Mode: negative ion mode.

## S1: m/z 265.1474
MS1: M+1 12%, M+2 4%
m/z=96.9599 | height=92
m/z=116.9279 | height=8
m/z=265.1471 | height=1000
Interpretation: Dodecyl sulfate, CCCCCCCCCCCCOS(=O)(=O)O or a close isomer (C12H26O4S, [M-H]-). Class: Organic sulfuric acids and derivatives. (p = 0.91). Eluted at 395 s. CE 30.
Possible structures for C12H26O4S [M-H]- (probability): Dodecyl sulfate, CCCCCCCCCCCCOS(=O)(=O)O (0.91) | something else (0.09)
Peak assignments: 96.9599: HO4S- | 265.1471: precursor

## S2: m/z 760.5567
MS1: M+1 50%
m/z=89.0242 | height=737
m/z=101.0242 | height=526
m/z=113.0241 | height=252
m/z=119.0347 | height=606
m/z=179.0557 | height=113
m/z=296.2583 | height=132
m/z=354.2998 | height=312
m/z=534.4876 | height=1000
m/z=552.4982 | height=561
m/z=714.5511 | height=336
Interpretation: The ion is C41H78NO11-. Class: Sphingolipids. (p = 0.99). Eluted at 396 s. CE 30.
Peak assignments: 89.0242: C3H5O3- | 101.0242: C4H5O3- | 113.0241: C5H5O3- | 119.0347: C4H7O4- | 179.0557: C6H11O6- | 296.2583: C18H34NO2- | 354.2998: C21H40NO3- | 534.4876: C34H64NO3- | 552.4982: C34H66NO4- | 714.5511: C40H76NO9-

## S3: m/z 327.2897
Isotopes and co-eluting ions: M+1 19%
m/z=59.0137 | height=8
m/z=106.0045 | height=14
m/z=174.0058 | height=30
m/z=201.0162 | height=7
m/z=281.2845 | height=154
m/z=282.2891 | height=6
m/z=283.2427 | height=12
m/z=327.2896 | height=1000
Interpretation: The ion is C20H39O3-. (p = 1.00). Eluted at 397 s. CE 30.
Peak assignments: 59.0137: C2H3O2- | 281.2845: C19H37O- | 327.2896: precursor

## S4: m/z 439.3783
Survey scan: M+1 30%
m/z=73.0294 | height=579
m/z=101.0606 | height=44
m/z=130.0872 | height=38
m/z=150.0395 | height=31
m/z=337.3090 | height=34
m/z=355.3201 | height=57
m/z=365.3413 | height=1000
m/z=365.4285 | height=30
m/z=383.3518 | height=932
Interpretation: The ion is C27H51O4-. Class: Fatty Acyls. (p = 1.00). Eluted at 398 s. CE 30.
Peak assignments: 73.0294: C3H5O2- | 101.0606: C5H9O2- | 355.3201: C22H43O3- | 365.3413: C24H45O2- | 383.3518: C24H47O3-

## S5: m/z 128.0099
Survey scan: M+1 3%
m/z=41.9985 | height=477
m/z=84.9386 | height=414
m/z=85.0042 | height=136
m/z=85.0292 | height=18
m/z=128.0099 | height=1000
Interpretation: The ion is C3H2N3O3-. (p = 1.00). Eluted at 399 s. CE 30.
Peak assignments: 41.9985: CNO- | 85.0042: C2HN2O2- | 128.0099: precursor

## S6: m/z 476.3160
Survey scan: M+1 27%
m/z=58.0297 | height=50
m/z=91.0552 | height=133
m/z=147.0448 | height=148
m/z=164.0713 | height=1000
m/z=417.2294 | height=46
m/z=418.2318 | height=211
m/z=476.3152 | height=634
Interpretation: Ion C31H42NO3-, likely [M-H]- of C31H43NO3; structure open. Class: Carboxylic acids and derivatives. (p = 0.87). Eluted at 399 s. CE 30.
Peak assignments: 58.0297: C2H4NO- | 91.0552: C7H7- | 147.0448: C9H7O2- | 164.0713: C9H10NO2- | 476.3152: precursor

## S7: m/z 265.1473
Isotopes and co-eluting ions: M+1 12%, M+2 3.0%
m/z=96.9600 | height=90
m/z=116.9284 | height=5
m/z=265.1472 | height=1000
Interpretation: Dodecyl sulfate, CCCCCCCCCCCCOS(=O)(=O)O or a close isomer (C12H26O4S, [M-H]-). Class: Organic sulfuric acids and derivatives. (p = 0.91). Eluted at 399 s. CE 30.
Possible structures for C12H26O4S [M-H]- (probability): Dodecyl sulfate, CCCCCCCCCCCCOS(=O)(=O)O (0.91) | something else (0.09)
Peak assignments: 96.9600: HO4S- | 265.1472: precursor

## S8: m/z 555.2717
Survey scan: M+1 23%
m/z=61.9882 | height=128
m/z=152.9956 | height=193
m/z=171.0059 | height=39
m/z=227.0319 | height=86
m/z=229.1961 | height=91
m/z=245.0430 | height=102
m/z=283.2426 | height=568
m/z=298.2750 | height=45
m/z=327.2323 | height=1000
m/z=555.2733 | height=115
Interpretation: [M-H]- of LPG 22:6, C28H45O9P (rule-based lipid annotation). Eluted at 402 s. CE 30.
Peak assignments: 152.9956: C3H6O5P- | 227.0319: C6H12O7P- | 229.1961: C17H25- | 245.0430: C6H14O8P- | 283.2426: C21H31- | 327.2323: C22H31O2- | 555.2733: precursor

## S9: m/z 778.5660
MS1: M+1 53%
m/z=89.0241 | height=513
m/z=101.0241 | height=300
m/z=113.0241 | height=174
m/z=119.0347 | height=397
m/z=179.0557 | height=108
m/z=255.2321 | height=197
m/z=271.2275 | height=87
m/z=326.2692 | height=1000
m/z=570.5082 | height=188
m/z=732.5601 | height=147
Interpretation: The ion is C41H80NO12-. (p = 0.98). Eluted at 403 s. CE 30.
Peak assignments: 89.0241: C3H5O3- | 101.0241: C4H5O3- | 113.0241: C5H5O3- | 119.0347: C4H7O4- | 179.0557: C6H11O6- | 255.2321: C16H31O2- | 271.2275: C16H31O3- | 326.2692: C19H36NO3- | 570.5082: C34H68NO5- | 732.5601: C40H78NO10-

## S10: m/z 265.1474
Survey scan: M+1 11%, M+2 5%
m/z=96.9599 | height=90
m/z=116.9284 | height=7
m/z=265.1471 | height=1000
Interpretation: Dodecyl sulfate, CCCCCCCCCCCCOS(=O)(=O)O or a close isomer (C12H26O4S, [M-H]-). Class: Organic sulfuric acids and derivatives. (p = 0.91). Eluted at 404 s. CE 30.
Possible structures for C12H26O4S [M-H]- (probability): Dodecyl sulfate, CCCCCCCCCCCCOS(=O)(=O)O (0.91) | something else (0.09)
Peak assignments: 96.9599: HO4S- | 265.1471: precursor

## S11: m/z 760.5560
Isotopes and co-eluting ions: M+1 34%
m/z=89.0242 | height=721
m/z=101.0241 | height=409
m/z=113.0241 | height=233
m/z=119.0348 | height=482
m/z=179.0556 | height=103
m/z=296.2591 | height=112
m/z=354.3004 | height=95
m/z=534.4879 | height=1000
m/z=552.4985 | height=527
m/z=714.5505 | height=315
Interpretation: The ion is C41H78NO11-. Class: Sphingolipids. (p = 0.99). Eluted at 405 s. CE 30.
Peak assignments: 89.0242: C3H5O3- | 101.0241: C4H5O3- | 113.0241: C5H5O3- | 119.0348: C4H7O4- | 179.0556: C6H11O6- | 296.2591: C18H34NO2- | 354.3004: C21H40NO3- | 534.4879: C34H64NO3- | 552.4985: C34H66NO4- | 714.5505: C40H76NO9-

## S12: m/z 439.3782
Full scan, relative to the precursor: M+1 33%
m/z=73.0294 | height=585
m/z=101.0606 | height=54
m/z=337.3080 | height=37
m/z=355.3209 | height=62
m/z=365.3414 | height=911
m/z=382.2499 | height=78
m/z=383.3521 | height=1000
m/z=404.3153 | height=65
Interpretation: The ion is C27H51O4-. Class: Fatty Acyls. (p = 1.00). Eluted at 405 s. CE 30.
Peak assignments: 73.0294: C3H5O2- | 101.0606: C5H9O2- | 355.3209: C22H43O3- | 365.3414: C24H45O2- | 383.3521: C24H47O3-

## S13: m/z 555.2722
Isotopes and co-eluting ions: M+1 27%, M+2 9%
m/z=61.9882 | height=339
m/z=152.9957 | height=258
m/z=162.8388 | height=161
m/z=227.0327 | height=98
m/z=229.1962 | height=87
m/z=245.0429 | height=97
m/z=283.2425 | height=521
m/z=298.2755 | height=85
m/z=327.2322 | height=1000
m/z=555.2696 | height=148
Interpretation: LPG 22:6, C28H45O9P, [M-H]-; lysophosphatidylglycerol by its class-specific fragments. Double-bond position and branching are not determined. Eluted at 406 s. CE 30.
Peak assignments: 152.9957: C3H6O5P- | 227.0327: C6H12O7P- | 229.1962: C17H25- | 245.0429: C6H14O8P- | 283.2425: C21H31- | 327.2322: C22H31O2- | 555.2696: precursor

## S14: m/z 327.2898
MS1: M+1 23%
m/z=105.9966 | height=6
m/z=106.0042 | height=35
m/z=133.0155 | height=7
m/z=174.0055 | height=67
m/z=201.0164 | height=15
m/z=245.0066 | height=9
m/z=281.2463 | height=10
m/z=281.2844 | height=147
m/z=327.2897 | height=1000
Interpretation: The ion is C20H39O3-. (p = 1.00). Eluted at 406 s. CE 30.
Peak assignments: 281.2844: C19H37O- | 327.2897: precursor

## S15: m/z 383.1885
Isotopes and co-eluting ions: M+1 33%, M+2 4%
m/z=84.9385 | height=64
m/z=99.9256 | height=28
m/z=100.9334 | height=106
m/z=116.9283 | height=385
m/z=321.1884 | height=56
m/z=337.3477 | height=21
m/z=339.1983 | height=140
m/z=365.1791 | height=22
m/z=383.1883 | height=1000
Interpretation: Not annotated. Eluted at 406 s. CE 30.

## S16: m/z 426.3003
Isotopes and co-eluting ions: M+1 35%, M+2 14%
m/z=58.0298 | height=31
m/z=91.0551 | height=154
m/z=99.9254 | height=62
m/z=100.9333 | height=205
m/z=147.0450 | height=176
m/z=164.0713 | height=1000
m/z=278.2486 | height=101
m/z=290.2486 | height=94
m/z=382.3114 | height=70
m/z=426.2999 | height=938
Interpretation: The ion is C27H40NO3-. Class: Carboxylic acids and derivatives. (p = 1.00). Eluted at 407 s. CE 30.
Peak assignments: 91.0551: C7H7- | 147.0450: C9H7O2- | 164.0713: C9H10NO2- | 278.2486: C18H32NO- | 290.2486: C19H32NO- | 382.3114: C26H40NO- | 426.2999: precursor

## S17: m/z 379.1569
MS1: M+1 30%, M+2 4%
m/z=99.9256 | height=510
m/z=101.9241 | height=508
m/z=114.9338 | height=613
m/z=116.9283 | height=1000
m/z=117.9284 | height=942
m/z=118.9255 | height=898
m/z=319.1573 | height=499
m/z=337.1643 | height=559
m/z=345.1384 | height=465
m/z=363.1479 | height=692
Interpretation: Unknown. Eluted at 408 s. CE 30.

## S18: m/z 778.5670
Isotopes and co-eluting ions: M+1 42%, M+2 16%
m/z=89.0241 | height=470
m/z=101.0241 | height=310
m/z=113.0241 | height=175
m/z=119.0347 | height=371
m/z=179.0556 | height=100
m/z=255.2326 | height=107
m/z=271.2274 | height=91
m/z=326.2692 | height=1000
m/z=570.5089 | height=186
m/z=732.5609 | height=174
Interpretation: The ion is C41H80NO12-. (p = 0.98). Eluted at 412 s. CE 30.
Peak assignments: 89.0241: C3H5O3- | 101.0241: C4H5O3- | 113.0241: C5H5O3- | 119.0347: C4H7O4- | 179.0556: C6H11O6- | 255.2326: C16H31O2- | 271.2274: C16H31O3- | 326.2692: C19H36NO3- | 570.5089: C34H68NO5- | 732.5609: C40H78NO10-

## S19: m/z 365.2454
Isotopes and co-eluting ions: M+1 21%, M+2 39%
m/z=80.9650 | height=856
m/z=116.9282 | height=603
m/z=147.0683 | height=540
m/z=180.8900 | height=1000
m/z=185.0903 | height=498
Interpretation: Unassigned. Eluted at 412 s. CE 30.

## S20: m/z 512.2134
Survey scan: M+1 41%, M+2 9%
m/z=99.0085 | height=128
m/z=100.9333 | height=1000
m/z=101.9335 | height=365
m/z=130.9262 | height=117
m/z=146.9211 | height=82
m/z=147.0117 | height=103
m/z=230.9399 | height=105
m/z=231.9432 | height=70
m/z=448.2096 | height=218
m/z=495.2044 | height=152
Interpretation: No annotation. Eluted at 413 s. CE 30.

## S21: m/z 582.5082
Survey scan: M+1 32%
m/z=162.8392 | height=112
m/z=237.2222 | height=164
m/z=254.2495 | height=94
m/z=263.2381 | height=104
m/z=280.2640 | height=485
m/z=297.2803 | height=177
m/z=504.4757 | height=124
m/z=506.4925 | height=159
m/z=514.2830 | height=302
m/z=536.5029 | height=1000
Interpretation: The ion is C35H68NO5-. Class: Sphingolipids. (p = 1.00). Eluted at 414 s. CE 30.
Peak assignments: 237.2222: C16H29O- | 263.2381: C18H31O- | 280.2640: C18H34NO- | 297.2803: C19H37O2- | 506.4925: C33H64NO2- | 536.5029: C34H66NO3-

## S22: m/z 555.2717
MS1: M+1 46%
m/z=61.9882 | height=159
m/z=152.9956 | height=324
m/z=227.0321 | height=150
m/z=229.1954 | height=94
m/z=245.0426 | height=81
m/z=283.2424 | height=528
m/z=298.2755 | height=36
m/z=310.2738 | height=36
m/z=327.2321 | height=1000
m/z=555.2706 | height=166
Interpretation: [M-H]- of LPG 22:6, C28H45O9P (rule-based lipid annotation). Eluted at 415 s. CE 30.
Peak assignments: 152.9956: C3H6O5P- | 227.0321: C6H12O7P- | 229.1954: C17H25- | 245.0426: C6H14O8P- | 283.2424: C21H31- | 327.2321: C22H31O2- | 555.2706: precursor

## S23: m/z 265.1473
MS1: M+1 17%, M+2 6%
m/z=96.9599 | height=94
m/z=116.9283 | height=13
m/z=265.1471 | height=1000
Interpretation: Dodecyl sulfate, CCCCCCCCCCCCOS(=O)(=O)O or a close isomer (C12H26O4S, [M-H]-). Class: Organic sulfuric acids and derivatives. (p = 0.91). Eluted at 415 s. CE 30.
Possible structures for C12H26O4S [M-H]- (probability): Dodecyl sulfate, CCCCCCCCCCCCOS(=O)(=O)O (0.91) | something else (0.09)
Peak assignments: 96.9599: HO4S- | 265.1471: precursor

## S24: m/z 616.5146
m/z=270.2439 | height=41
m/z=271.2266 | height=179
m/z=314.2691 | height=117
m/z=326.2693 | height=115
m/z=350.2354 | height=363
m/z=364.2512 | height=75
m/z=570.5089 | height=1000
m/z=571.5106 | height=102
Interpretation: The ion is C35H70NO7-. Class: Sphingolipids. (p = 0.99). Eluted at 416 s. CE 30.
Peak assignments: 270.2439: C16H32NO2- | 271.2266: C16H31O3- | 314.2691: C18H36NO3- | 326.2693: C19H36NO3- | 570.5089: C34H68NO5-

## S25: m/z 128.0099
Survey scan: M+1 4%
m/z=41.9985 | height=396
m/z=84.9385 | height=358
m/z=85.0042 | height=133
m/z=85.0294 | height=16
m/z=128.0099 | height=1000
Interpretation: The ion is C3H2N3O3-. (p = 1.00). Eluted at 416 s. CE 30.
Peak assignments: 41.9985: CNO- | 85.0042: C2HN2O2- | 128.0099: precursor

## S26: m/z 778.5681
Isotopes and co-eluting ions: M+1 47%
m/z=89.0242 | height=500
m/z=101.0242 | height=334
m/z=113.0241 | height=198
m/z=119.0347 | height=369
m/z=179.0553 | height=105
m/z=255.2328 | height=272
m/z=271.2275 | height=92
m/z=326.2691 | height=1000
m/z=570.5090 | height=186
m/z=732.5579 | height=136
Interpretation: The ion is C41H80NO12-. (p = 0.98). Eluted at 416 s. CE 30.
Peak assignments: 89.0242: C3H5O3- | 101.0242: C4H5O3- | 113.0241: C5H5O3- | 119.0347: C4H7O4- | 179.0553: C6H11O6- | 255.2328: C16H31O2- | 271.2275: C16H31O3- | 326.2691: C19H36NO3- | 570.5090: C34H68NO5-

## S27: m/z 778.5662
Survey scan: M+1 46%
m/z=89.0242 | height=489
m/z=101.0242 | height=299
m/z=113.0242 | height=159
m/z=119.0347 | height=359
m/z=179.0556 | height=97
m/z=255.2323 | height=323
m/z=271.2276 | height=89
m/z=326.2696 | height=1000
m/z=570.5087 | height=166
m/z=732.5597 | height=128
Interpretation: The ion is C41H80NO12-. (p = 0.98). Eluted at 417 s. CE 30.
Peak assignments: 89.0242: C3H5O3- | 101.0242: C4H5O3- | 113.0242: C5H5O3- | 119.0347: C4H7O4- | 179.0556: C6H11O6- | 255.2323: C16H31O2- | 271.2276: C16H31O3- | 326.2696: C19H36NO3- | 570.5087: C34H68NO5- | 732.5597: C40H78NO10-

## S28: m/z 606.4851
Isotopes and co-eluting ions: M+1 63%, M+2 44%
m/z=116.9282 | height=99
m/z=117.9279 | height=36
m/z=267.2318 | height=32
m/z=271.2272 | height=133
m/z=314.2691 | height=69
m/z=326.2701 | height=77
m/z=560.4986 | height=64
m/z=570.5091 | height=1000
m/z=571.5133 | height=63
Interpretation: Ion C34H69ClNO5-, likely [M+Cl]- of C34H69NO5; structure open. Class: Sphingolipids. (p = 0.98). Eluted at 418 s. CE 30.
Peak assignments: 271.2272: C16H31O3- | 314.2691: C18H36NO3- | 326.2701: C19H36NO3- | 570.5091: C34H68NO5-

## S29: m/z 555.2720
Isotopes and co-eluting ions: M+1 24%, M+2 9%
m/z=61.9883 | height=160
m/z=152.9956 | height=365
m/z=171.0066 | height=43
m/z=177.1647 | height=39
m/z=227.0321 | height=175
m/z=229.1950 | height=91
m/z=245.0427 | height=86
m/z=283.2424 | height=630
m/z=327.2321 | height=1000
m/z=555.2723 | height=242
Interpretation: [M-H]- of LPG 22:6, C28H45O9P (rule-based lipid annotation). Eluted at 419 s. CE 30.
Peak assignments: 152.9956: C3H6O5P- | 171.0066: C3H8O6P- | 227.0321: C6H12O7P- | 229.1950: C17H25- | 245.0427: C6H14O8P- | 283.2424: C21H31- | 327.2321: C22H31O2- | 555.2723: precursor

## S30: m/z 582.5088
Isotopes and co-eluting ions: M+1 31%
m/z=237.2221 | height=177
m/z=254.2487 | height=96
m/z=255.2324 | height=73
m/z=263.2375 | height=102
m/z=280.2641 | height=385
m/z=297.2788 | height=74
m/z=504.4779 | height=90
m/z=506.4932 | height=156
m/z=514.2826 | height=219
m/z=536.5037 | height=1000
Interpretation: The ion is C35H68NO5-. Class: Sphingolipids. (p = 1.00). Eluted at 420 s. CE 30.
Peak assignments: 237.2221: C16H29O- | 254.2487: C16H32NO- | 255.2324: C16H31O2- | 263.2375: C18H31O- | 280.2641: C18H34NO- | 297.2788: C19H37O2- | 504.4779: C33H62NO2- | 506.4932: C33H64NO2- | 536.5037: C34H66NO3-

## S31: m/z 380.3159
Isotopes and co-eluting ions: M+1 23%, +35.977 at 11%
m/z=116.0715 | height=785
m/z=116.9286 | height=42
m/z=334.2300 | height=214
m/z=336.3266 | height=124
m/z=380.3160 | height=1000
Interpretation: The ion is C23H42NO3-. Class: Carboxylic acids and derivatives. (p = 0.97). Eluted at 420 s. CE 30.
Peak assignments: 116.0715: C5H10NO2- | 336.3266: C22H42NO- | 380.3160: precursor

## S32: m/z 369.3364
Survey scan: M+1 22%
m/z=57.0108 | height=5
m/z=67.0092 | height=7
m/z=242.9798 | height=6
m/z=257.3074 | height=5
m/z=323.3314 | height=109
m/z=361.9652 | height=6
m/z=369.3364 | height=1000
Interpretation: The ion is C23H45O3-. Class: Fatty Acyls. (p = 0.97). Eluted at 420 s. CE 30.
Peak assignments: 323.3314: C22H43O- | 369.3364: precursor

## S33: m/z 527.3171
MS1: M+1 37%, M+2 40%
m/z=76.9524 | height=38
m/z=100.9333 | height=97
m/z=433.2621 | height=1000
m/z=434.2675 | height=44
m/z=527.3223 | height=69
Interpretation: No annotation. Eluted at 421 s. CE 30.

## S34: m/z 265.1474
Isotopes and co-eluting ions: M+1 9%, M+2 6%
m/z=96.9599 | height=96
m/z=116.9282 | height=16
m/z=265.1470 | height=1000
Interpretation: Dodecyl sulfate, CCCCCCCCCCCCOS(=O)(=O)O or a close isomer (C12H26O4S, [M-H]-). Class: Organic sulfuric acids and derivatives. (p = 0.91). Eluted at 422 s. CE 30.
Possible structures for C12H26O4S [M-H]- (probability): Dodecyl sulfate, CCCCCCCCCCCCOS(=O)(=O)O (0.91) | something else (0.09)
Peak assignments: 96.9599: HO4S- | 265.1470: precursor

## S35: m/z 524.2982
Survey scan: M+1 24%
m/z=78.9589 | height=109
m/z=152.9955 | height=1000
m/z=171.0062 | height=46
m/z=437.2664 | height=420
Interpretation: [M-H]- of LPS 18:0, C24H48NO9P; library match, given at the level the spectrum supports. Compound class: lysophosphatidylserine. Eluted at 422 s. CE 30.
Peak assignments: 78.9589: O3P- | 152.9955: C3H6O5P- | 171.0062: C3H8O6P- | 437.2664: C21H42O7P-

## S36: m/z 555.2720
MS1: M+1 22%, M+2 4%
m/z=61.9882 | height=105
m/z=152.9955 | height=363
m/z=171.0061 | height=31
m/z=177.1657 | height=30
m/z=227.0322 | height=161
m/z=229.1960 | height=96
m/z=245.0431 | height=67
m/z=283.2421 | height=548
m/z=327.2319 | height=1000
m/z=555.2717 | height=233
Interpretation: LPG 22:6, C28H45O9P, [M-H]-; lysophosphatidylglycerol by its class-specific fragments. Eluted at 423 s. CE 30.
Peak assignments: 152.9955: C3H6O5P- | 227.0322: C6H12O7P- | 229.1960: C17H25- | 245.0431: C6H14O8P- | 283.2421: C21H31- | 327.2319: C22H31O2- | 555.2717: precursor

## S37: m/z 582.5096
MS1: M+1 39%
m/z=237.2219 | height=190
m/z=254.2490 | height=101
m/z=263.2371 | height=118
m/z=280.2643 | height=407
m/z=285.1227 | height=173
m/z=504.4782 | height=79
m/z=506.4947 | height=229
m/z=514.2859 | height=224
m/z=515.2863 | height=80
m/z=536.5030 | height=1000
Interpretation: The ion is C35H68NO5-. Class: Sphingolipids. (p = 1.00). Eluted at 424 s. CE 30.
Peak assignments: 237.2219: C16H29O- | 254.2490: C16H32NO- | 263.2371: C18H31O- | 280.2643: C18H34NO- | 504.4782: C33H62NO2- | 506.4947: C33H64NO2- | 536.5030: C34H66NO3-

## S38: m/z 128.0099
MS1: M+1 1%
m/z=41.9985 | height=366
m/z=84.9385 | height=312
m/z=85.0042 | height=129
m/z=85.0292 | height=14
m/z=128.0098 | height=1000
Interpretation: The ion is C3H2N3O3-. (p = 1.00). Eluted at 425 s. CE 30.
Peak assignments: 41.9985: CNO- | 85.0042: C2HN2O2- | 128.0098: precursor

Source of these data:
Species: Mus musculus
Mass spectrometer: Thermo Orbitrap Exploris 120
Dose: 0 mg/kg
Time: 8 weeks
Extract: 80% methanol-water
Treatment: saline control (gavage)
Material: ileal contents
Strain: C57BL/6J
Dataset: High fluoride exposure disrupts the intestinal microbiota and induces intestinal barrier damage
